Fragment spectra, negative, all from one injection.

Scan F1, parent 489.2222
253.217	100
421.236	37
Likely formula C20H39O7P ([M-H+HCOONa]-, ion C21H39NaO9P-). Likely class: Glycerophospholipids. This ion alone may not settle the call. tR 9.1 min. Energy setting: 40.
Assigned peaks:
  421.236 C20H38O7P- (CHNaO2 lost)
  253.217 C16H29O2-

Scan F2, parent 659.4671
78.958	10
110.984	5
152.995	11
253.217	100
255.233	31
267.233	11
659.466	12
PA 16:0_17:1, C36H69O8P, [M-H]-; phosphatidic acid by its class-specific fragments. tR 9.1 min. Energy setting: 40.
Assigned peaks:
  659.466 precursor
  255.233 C16H31O2-
  253.217 C16H29O2-
  152.995 C3H6O5P-
  110.984 CH4O4P-
  78.958 O3P-

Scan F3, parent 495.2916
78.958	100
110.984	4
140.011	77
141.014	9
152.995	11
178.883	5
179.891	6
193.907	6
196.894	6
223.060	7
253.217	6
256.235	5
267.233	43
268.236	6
No confident match or formula. tR 9.1 min. Energy setting: 40.

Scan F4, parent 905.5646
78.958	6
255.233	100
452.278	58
Ion formula C42H87N2O14P2-; adduct and structure open. Likely class: Glycerophospholipids. tR 9.2 min. Energy setting: 40.
Assigned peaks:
  255.233 C16H31O2-
  78.958 O3P-

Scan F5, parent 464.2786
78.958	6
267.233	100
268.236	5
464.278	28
lysophosphatidylethanolamine; LPE 17:1; C22H44NO7P; [M-H]-. tR 9.2 min. Energy setting: 40.
Assigned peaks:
  464.278 precursor
  78.958 O3P-

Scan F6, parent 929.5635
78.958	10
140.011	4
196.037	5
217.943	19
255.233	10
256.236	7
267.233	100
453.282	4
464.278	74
Ion formula C44H87N2O14P2-; adduct and structure open. Likely class: Glycerophospholipids. tR 9.2 min. Energy setting: 40.
Assigned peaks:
  267.233 C17H31O2-
  255.233 C16H31O2-
  196.037 C5H11NO5P-
  140.011 C2H7NO4P-
  78.958 O3P-

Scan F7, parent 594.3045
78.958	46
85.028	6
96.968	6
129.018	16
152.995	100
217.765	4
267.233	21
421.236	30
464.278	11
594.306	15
Likely formula C27H50NO11P ([M-H]-, ion C27H49NO11P-). Likely class: Glycerophospholipids. tR 9.2 min. Energy setting: 40.
Assigned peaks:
  594.306 precursor
  464.278 C22H43NO7P- (C5H6O4 lost)
  421.236 C20H38O7P- (C7H11NO4 lost)
  267.233 C17H31O2-
  152.995 C3H6O5P-
  129.018 C5H5O4-
  96.968 H2O4P-
  85.028 C4H5O2-
  78.958 O3P-

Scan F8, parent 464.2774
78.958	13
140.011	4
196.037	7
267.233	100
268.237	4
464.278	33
Lipid: LPE 17:1 (C22H44NO7P, [M-H]-). tR 9.2 min. Energy setting: 40.
Assigned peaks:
  464.278 precursor
  196.037 C5H11NO5P-
  140.011 C2H7NO4P-
  78.958 O3P-

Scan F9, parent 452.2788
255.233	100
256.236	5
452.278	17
lysophosphatidylethanolamine; LPE 16:0; C21H44NO7P; [M-H]-. Branching and the place of the chain on the backbone are not determined. tR 9.2 min. Energy setting: 40.
Assigned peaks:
  452.278 precursor
  255.233 C16H31O2- (C5H12NO5P lost)

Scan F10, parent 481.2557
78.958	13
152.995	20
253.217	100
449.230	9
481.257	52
lysophosphatidylglycerol; LPG 16:1; C22H43O9P; [M-H]-. tR 9.2 min. Energy setting: 40.
Assigned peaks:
  481.257 precursor
  449.230 C21H38O8P- (CH4O lost)
  253.217 C16H29O2-
  152.995 C3H6O5P-
  78.958 O3P-

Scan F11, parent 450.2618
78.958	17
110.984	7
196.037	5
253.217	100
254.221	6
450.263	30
[M-H]- of LPE 16:1, C21H42NO7P (rule-based lipid annotation). tR 9.2 min. Energy setting: 40.
Assigned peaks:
  450.263 precursor
  253.217 C16H29O2- (C5H12NO5P lost)
  196.037 C5H11NO5P-
  110.984 CH4O4P-
  78.958 O3P-

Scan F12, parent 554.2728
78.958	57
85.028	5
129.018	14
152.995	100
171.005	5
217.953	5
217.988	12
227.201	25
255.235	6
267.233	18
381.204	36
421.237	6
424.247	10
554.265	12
Likely formula C24H46NO11P ([M-H]-, ion C24H45NO11P-). Likely class: Glycerophospholipids. tR 9.2 min. Energy setting: 40.
Assigned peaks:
  554.265 precursor
  424.247 C19H39NO7P- (C5H6O4 lost)
  381.204 C17H34O7P- (C7H11NO4 lost)
  267.233 C17H31O2-
  227.201 C14H27O2-
  171.005 C3H8O6P-
  152.995 C3H6O5P-
  129.018 C5H5O4-
  78.958 O3P-

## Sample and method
Source: Edwardsiella tarda
Mass spectrometer: Agilent 6470A
Preparation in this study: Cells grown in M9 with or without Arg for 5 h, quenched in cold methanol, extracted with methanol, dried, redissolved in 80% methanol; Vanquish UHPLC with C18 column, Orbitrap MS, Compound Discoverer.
Medium: M9 minimal medium
Time: 5 h
Strain: ATCC 15947
Treatment: control (no arginine)
Material: Bacterial cells
Project: Impact of Exogenous Arginine Addition on the Bacterial Metabolome
